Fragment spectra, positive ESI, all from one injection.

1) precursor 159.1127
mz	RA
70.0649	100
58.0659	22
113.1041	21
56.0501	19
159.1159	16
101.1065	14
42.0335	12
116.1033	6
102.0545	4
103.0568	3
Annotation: Ion C7H15N2O2+, likely [M+H]+ of C7H14N2O2; structure open. Observed at 27.7 min.
Peak assignments: 42.0335 C2H4N+; 56.0501 C3H6N+; 58.0659 C3H8N+; 70.0649 C4H8N+ loss of C3H7NO2; 101.1065 C5H13N2+ loss of C2H2O2; 102.0545 C4H8NO2+ loss of C3H7N
Chance of each structure for C7H14N2O2 [M+H]+: 2-(4-methylpiperazin-1-yl)acetic acid, CN1CCN(CC(=O)O)CC1 (17%); not listed (83%)

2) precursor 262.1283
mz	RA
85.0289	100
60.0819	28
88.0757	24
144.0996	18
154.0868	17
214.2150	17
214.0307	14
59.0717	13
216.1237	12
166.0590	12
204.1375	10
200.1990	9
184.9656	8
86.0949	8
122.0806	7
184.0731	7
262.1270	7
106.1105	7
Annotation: [M+H]+ of CAR 4:1;O2, C11H19NO6 (rule-based lipid annotation). Observed at 34.9 min.
Peak assignments: 85.0289 C4H5O2+; 88.0757 C4H10NO+; 122.0806 C4H12NO3+; 154.0868 C8H12NO2+; 216.1237 C10H18NO4+ loss of CH2O2; 262.1270 C11H20NO6+ precursor

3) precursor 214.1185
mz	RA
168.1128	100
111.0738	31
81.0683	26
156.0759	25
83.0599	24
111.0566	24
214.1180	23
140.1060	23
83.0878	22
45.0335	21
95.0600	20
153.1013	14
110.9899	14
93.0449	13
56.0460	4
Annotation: Ion C9H16N3O3+, likely [M+H]+ of C9H15N3O3; structure open. Observed at 32.9 min.
Peak assignments: 45.0335 C2H5O+; 83.0599 C4H7N2+; 93.0449 C5H5N2+; 95.0600 C5H7N2+; 140.1060 C8H14NO+ loss of CH2N2O2; 153.1013 C8H13N2O+ loss of CH3NO2; 156.0759 C6H10N3O2+ loss of C3H6O; 168.1128 C8H14N3O+ loss of CH2O2; 214.1180 C9H16N3O3+ precursor
Chance of each structure for C9H15N3O3 [M+H]+: 2-(2-hydroxypropylamino)-3-(1H-imidazol-5-yl)propanoic acid, CC(O)CNC(Cc1cnc[nH]1)C(=O)O (11%); CC(CO)NC(Cc1cnc[nH]1)C(=O)O (6%); not listed (83%)

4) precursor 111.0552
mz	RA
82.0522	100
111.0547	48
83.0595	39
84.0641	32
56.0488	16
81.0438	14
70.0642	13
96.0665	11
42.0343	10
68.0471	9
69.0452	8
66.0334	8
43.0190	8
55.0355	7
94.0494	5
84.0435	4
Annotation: Ion C5H7N2O+, likely [M+H]+ of C5H6N2O; structure open. Likely class: Azoles. Observed at 39.4 min.
Peak assignments: 42.0343 C2H4N+ loss of C3H3NO; 56.0488 C3H6N+ loss of C2HNO; 66.0334 C4H4N+ loss of CH3NO; 69.0452 C3H5N2+ loss of C2H2O; 81.0438 C4H5N2+ loss of CH2O; 83.0595 C4H7N2+ loss of CO; 111.0547 C5H7N2O+ precursor
Chance of each structure for C5H6N2O [M+H]+: Imidazole-4-acetaldehyde, O=CCc1c[nH]cn1 (47%); not listed (53%)

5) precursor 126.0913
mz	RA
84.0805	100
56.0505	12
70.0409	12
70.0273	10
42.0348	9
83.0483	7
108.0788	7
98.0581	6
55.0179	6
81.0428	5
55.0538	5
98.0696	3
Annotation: The ion is C7H12NO+. Observed at 29.8 min.
Peak assignments: 55.0179 C3H3O+ loss of C4H9N; 55.0538 C4H7+ loss of C3H5NO; 83.0483 C5H7O+ loss of C2H5N; 84.0805 C5H10N+ loss of C2H2O

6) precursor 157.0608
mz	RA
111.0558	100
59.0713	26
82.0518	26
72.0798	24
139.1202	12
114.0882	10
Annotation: Ion C6H9N2O3+, likely [M+H]+ of C6H8N2O3; structure open. Observed at 28.9 min.
Peak assignments: 111.0558 C5H7N2O+ loss of CH2O2
Chance of each structure for C6H8N2O3 [M+H]+: O=C(O)C(O)Cc1c[nH]cn1 (49%); not listed (51%)

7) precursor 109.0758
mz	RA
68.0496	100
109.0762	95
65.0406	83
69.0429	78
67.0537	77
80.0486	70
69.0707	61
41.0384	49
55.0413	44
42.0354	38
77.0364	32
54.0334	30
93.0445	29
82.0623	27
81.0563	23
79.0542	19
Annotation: The ion is C6H9N2+. Observed at 32.9 min.
Peak assignments: 41.0384 C3H5+ loss of C3H4N2; 54.0334 C3H4N+ loss of C3H5N; 67.0537 C5H7+ loss of CH2N2; 68.0496 C4H6N+ loss of C2H3N; 69.0707 C5H9+ loss of CN2; 80.0486 C5H6N+ loss of CH3N; 93.0445 C5H5N2+ loss of CH4; 109.0762 C6H9N2+ precursor

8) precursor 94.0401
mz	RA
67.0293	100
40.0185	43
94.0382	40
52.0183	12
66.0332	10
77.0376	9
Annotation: Ion C4H4N3+, likely [M+H]+ of C4H3N3; structure open. Observed at 31.8 min.
Peak assignments: 40.0185 C2H2N+ loss of C2H2N2; 52.0183 C3H2N+ loss of CH2N2; 67.0293 C3H3N2+ loss of HCN
Chance of each structure for C4H3N3 [M+H]+: 1H-imidazole-5-carbonitrile, N#Cc1cnc[nH]1 (8%); 2-(aminomethylidene)propanedinitrile, N#CC(C#N)=CN (7%); not listed (85%)

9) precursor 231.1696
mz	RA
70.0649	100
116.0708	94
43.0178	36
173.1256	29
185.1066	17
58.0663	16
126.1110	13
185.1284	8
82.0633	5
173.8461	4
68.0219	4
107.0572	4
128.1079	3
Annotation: The ion is C11H23N2O3+. Observed at 34.6 min.
Peak assignments: 43.0178 C2H3O+; 70.0649 C4H8N+; 116.0708 C5H10NO2+; 185.1284 C9H17N2O2+ loss of C2H6O

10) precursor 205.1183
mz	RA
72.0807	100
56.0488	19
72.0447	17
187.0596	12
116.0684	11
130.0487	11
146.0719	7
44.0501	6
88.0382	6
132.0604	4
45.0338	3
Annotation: Ion C8H17N2O4+, likely [M+H]+ of C8H16N2O4; structure open. Likely class: Carboxylic acids and derivatives. Observed at 41.4 min.
Peak assignments: 44.0501 C2H6N+; 56.0488 C3H6N+; 72.0447 C3H6NO+; 72.0807 C4H10N+; 88.0382 C3H6NO2+; 130.0487 C5H8NO3+ loss of C3H9NO

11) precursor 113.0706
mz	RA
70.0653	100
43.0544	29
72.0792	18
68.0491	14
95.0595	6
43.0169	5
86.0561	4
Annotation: Ion C5H9N2O+, likely [M+H]+ of C5H8N2O; structure open. Observed at 37.5 min.
Peak assignments: 43.0169 C2H3O+ loss of C3H6N2; 43.0544 C3H7+ loss of C2H2N2O; 68.0491 C4H6N+ loss of CH3NO; 70.0653 C4H8N+ loss of HNCO; 95.0595 C5H7N2+ loss of H2O

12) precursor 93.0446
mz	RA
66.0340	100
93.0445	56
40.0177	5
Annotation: Ion C5H5N2+, likely [M+H]+ of C5H4N2; structure open. Observed at 38.3 min.
Peak assignments: 40.0177 C2H2N+ loss of C3H3N; 66.0340 C4H4N+ loss of HCN; 93.0445 C5H5N2+ precursor

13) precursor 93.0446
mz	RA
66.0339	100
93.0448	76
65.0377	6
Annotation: Ion C5H5N2+, likely [M+H]+ of C5H4N2; structure open. Observed at 38.8 min.
Peak assignments: 66.0339 C4H4N+ loss of HCN; 93.0448 C5H5N2+ precursor

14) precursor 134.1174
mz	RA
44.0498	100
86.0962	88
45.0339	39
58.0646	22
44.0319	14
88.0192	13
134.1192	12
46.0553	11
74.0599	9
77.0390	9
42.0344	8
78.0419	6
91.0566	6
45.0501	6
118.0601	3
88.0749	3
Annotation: Ion C6H16NO2+, likely [M+H]+ of C6H15NO2; structure open. Observed at 27.8 min.
Peak assignments: 42.0344 C2H4N+ loss of C4H12O2; 44.0498 C2H6N+ loss of C4H10O2; 45.0339 C2H5O+ loss of C4H11NO; 58.0646 C3H8N+ loss of C3H8O2; 74.0599 C3H8NO+ loss of C3H8O; 86.0962 C5H12N+ loss of CH4O2
Chance of each structure for C6H15NO2 [M+H]+: Ethyl diethanolamine, CCN(CCO)CCO (36%); not listed (64%)

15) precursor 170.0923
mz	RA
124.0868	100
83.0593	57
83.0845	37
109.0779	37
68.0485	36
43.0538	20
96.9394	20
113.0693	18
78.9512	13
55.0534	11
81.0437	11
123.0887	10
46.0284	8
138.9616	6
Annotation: Ion C7H12N3O2+, likely [M+H]+ of C7H11N3O2; structure open. Likely class: Carboxylic acids and derivatives. Observed at 33.9 min.
Peak assignments: 43.0538 C3H7+; 46.0284 CH4NO+; 55.0534 C4H7+; 68.0485 C4H6N+; 81.0437 C4H5N2+ loss of C3H7NO2; 83.0593 C4H7N2+ loss of C3H5NO2; 83.0845 C6H11+ loss of CHN3O2; 124.0868 C6H10N3+ loss of CH2O2
Chance of each structure for C7H11N3O2 [M+H]+: 1-Methyl-L-histidine, Cn1cnc(CC(N)C(=O)O)c1 (39%); 3-methylhistidine, Cn1cncc1CC(N)C(=O)O (5%); 4-[(2R)-2-aminopropyl]imidazole-1-carboxylic acid, CC(N)Cc1cn(C(=O)O)cn1 (5%); not listed (51%)

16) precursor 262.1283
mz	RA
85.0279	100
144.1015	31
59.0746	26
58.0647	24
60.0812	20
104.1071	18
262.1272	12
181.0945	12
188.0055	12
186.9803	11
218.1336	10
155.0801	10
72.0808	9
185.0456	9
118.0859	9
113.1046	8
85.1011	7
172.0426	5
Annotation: Lipid: CAR 4:1;O2 (C11H19NO6, [M+H]+). Only the carbons, unsaturation and extra oxygens of the chain are known. Observed at 34.3 min.
Peak assignments: 58.0647 C3H8N+; 60.0812 C3H10N+; 72.0808 C4H10N+; 85.0279 C4H5O2+; 85.1011 C6H13+; 104.1071 C5H14NO+; 118.0859 C5H12NO2+; 144.1015 C7H14NO2+; 262.1272 C11H20NO6+ precursor

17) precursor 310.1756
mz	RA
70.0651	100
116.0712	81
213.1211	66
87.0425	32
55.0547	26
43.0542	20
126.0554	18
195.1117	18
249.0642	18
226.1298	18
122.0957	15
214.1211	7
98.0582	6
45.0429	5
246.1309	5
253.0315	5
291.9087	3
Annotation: Ion C15H24N3O4+, likely [M+H]+ of C15H23N3O4; structure open. Likely class: Polypeptides. Observed at 28.1 min.
Peak assignments: 43.0542 C3H7+; 55.0547 C4H7+; 70.0651 C4H8N+; 116.0712 C5H10NO2+; 122.0957 C8H12N+; 126.0554 C6H8NO2+; 195.1117 C10H15N2O2+
Chance of each structure for C15H23N3O4 [M+H]+: Pro-Pro-Pro, O=C(O)C1CCCN1C(=O)C1CCCN1C(=O)C1CCCN1 (59%); not listed (41%)

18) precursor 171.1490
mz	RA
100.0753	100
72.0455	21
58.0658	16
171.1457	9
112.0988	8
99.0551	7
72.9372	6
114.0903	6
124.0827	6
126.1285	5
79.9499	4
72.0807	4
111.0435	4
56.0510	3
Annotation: The ion is C9H19N2O+. Observed at 36.8 min.
Peak assignments: 58.0658 C3H8N+; 72.0807 C4H10N+ loss of C5H9NO; 99.0551 C4H7N2O+ loss of C5H12; 100.0753 C5H10NO+ loss of C4H9N; 114.0903 C6H12NO+ loss of C3H7N; 126.1285 C8H16N+ loss of CH3NO
Chance of each structure for C9H18N2O [M+H]+: N-(3-pyrrolidin-1-ylpropyl)acetamide, CC(=O)NCCCN1CCCC1 (in silico) (14%); not listed (86%)

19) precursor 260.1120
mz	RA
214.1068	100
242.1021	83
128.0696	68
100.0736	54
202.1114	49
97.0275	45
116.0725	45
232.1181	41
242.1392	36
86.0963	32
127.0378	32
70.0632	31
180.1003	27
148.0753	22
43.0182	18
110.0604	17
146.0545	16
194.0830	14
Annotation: The ion is C11H18NO6+. Likely class: Carboxylic acids and derivatives. Observed at 29.6 min.
Peak assignments: 43.0182 C2H3O+; 86.0963 C5H12N+; 97.0275 C5H5O2+; 110.0604 C6H8NO+; 127.0378 C6H7O3+; 128.0696 C6H10NO2+; 148.0753 C9H10NO+; 214.1068 C10H16NO4+ loss of CH2O2; 232.1181 C10H18NO5+ loss of CO; 242.1021 C11H16NO5+ loss of H2O
Chance of each structure for C11H19NO7 [M+H-H2O]+: O=C(CN1CCCC1C(=O)O)C(O)C(O)C(O)CO (34%); N-(1-Deoxy-1-fructosyl)proline, O=C(O)C1CCCN1CC1(O)OC(CO)C(O)C1O (8%); not listed (58%)

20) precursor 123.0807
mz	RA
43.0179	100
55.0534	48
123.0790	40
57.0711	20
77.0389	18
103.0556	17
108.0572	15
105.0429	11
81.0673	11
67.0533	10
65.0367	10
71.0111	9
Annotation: Ion C8H11O+, likely [M+H]+ of C8H10O; structure open. Observed at 58.4 min.
Peak assignments: 43.0179 C2H3O+ loss of C6H8; 55.0534 C4H7+ loss of C4H4O; 67.0533 C5H7+ loss of C3H4O; 77.0389 C6H5+ loss of C2H6O; 108.0572 C7H8O+•; 123.0790 C8H11O+ precursor

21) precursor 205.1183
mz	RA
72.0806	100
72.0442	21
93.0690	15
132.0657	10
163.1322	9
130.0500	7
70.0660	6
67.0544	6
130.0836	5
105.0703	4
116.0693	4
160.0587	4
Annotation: Ion C8H17N2O4+, likely [M+H]+ of C8H16N2O4; structure open. Likely class: Carboxylic acids and derivatives. Observed at 40.8 min.
Peak assignments: 67.0544 C5H7+; 70.0660 C4H8N+; 72.0442 C3H6NO+; 72.0806 C4H10N+; 93.0690 C7H9+; 130.0500 C5H8NO3+ loss of C3H9NO; 132.0657 C5H10NO3+ loss of C3H7NO
Chance of each structure for C8H16N2O4 [M+H]+: 2-[carboxymethyl-[2-(dimethylamino)ethyl]amino]acetic acid, CN(C)CCN(CC(=O)O)CC(=O)O (14%); not listed (86%)

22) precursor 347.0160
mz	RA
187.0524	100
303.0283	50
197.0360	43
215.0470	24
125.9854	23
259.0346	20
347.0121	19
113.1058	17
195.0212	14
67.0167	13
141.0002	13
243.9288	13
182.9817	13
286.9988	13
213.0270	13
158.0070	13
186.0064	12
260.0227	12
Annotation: No annotation. Observed at 38.7 min.

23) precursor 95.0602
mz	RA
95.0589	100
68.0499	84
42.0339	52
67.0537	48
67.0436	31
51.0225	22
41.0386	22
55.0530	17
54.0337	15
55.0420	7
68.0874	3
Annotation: Ion C5H7N2+, likely [M+H]+ of C5H6N2; structure open. Observed at 31.7 min.
Peak assignments: 41.0386 C3H5+ loss of C2H2N2; 42.0339 C2H4N+ loss of C3H3N; 51.0225 C4H3+ loss of CH4N2; 54.0337 C3H4N+ loss of C2H3N; 68.0499 C4H6N+ loss of HCN

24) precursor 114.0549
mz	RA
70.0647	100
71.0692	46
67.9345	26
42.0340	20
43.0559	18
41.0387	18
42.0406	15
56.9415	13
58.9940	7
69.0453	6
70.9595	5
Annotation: Ion C5H8NO2+, likely [M+H]+ of C5H7NO2; structure open. Observed at 36.9 min.
Peak assignments: 41.0387 C3H5+ loss of C2H3NO2; 42.0340 C2H4N+ loss of C3H4O2; 70.0647 C4H8N+ loss of CO2
Chance of each structure for C5H7NO2 [M+H]+: 3,4-Dihydro-2H-pyrrole-5-carboxylic acid, O=C(O)C1=NCCC1 (20%); not listed (80%)

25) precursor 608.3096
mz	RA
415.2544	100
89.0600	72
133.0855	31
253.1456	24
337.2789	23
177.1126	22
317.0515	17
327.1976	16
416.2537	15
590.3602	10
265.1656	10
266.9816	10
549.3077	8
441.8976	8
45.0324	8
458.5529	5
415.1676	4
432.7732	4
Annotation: The ion is C24H50NO16+. Likely class: Organooxygen compounds. Observed at 27.3 min.
Peak assignments: 89.0600 C4H9O2+; 133.0855 C6H13O3+; 177.1126 C8H17O4+; 253.1456 C17H19NO+•; 266.9816 C3H7O14+; 415.2544 C18H39O10+

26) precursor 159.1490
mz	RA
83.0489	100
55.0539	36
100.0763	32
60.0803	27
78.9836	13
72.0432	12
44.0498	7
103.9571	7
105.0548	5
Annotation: The ion is C8H19N2O+. Observed at 34.4 min.
Peak assignments: 44.0498 C2H6N+; 55.0539 C4H7+; 60.0803 C3H10N+ loss of C5H9NO; 83.0489 C5H7O+ loss of C3H12N2; 100.0763 C5H10NO+ loss of C3H9N
Chance of each structure for C8H19N2O [M]+: (5-amino-5-oxopentyl)-trimethylazanium, C[N+](C)(C)CCCCC(N)=O (7%); (5-amino-5-oxopentan-2-yl)-trimethylazanium, CC(CCC(N)=O)[N+](C)(C)C (4%); CC(CC(N)=O)C[N+](C)(C)C (in silico) (3%); not listed (86%)

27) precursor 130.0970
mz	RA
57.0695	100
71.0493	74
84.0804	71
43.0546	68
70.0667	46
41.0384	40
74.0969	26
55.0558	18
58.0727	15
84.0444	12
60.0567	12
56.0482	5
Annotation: Ion C5H12N3O+, likely [M+H]+ of C5H11N3O; structure open. Observed at 45.6 min.
Peak assignments: 41.0384 C3H5+ loss of C2H7N3O; 43.0546 C3H7+ loss of C2H5N3O; 57.0695 C4H9+ loss of CH3N3O; 71.0493 C4H7O+ loss of CH5N3; 74.0969 C4H12N+ loss of CN2O; 84.0444 C4H6NO+ loss of CH6N2
Chance of each structure: 4-guanidinobutanal, N=C(N)NCCCC=O as [M+H]+ (34%); 1-(diaminomethylidene)pyrrolidin-1-ium-2-ol, NC(N)=[N+]1CCCC1O as [M+H]+ (11%); not listed (55%)

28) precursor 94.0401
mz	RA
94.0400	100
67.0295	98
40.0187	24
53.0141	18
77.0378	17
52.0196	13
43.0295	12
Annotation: Ion C4H4N3+, likely [M+H]+ of C4H3N3; structure open. Observed at 36.5 min.
Peak assignments: 40.0187 C2H2N+ loss of C2H2N2; 53.0141 C2HN2+ loss of C2H3N; 67.0295 C3H3N2+ loss of HCN; 94.0400 C4H4N3+ precursor
Chance of each structure for C4H3N3 [M+H]+: 1H-imidazole-5-carbonitrile, N#Cc1cnc[nH]1 (8%); 2-(aminomethylidene)propanedinitrile, N#CC(C#N)=CN (7%); not listed (85%)

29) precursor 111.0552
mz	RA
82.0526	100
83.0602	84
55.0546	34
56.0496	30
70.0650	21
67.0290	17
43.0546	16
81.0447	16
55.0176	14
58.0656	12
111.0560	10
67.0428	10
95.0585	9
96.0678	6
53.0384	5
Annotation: Ion C5H7N2O+, likely [M+H]+ of C5H6N2O; structure open. Observed at 29.0 min.
Peak assignments: 43.0546 C3H7+ loss of C2N2O; 53.0384 C4H5+ loss of CH2N2O; 55.0176 C3H3O+ loss of C2H4N2; 55.0546 C4H7+ loss of CN2O; 56.0496 C3H6N+ loss of C2HNO; 67.0290 C3H3N2+ loss of C2H4O; 81.0447 C4H5N2+ loss of CH2O; 83.0602 C4H7N2+ loss of CO; 111.0560 C5H7N2O+ precursor
Chance of each structure for C5H6N2O [M+H]+: Imidazole-4-acetaldehyde, O=CCc1c[nH]cn1 (46%); not listed (54%)

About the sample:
Species: Homo sapiens
Acquired on: 6545 Q-TOF LC/MS
Dose: 10 uL injection
Title: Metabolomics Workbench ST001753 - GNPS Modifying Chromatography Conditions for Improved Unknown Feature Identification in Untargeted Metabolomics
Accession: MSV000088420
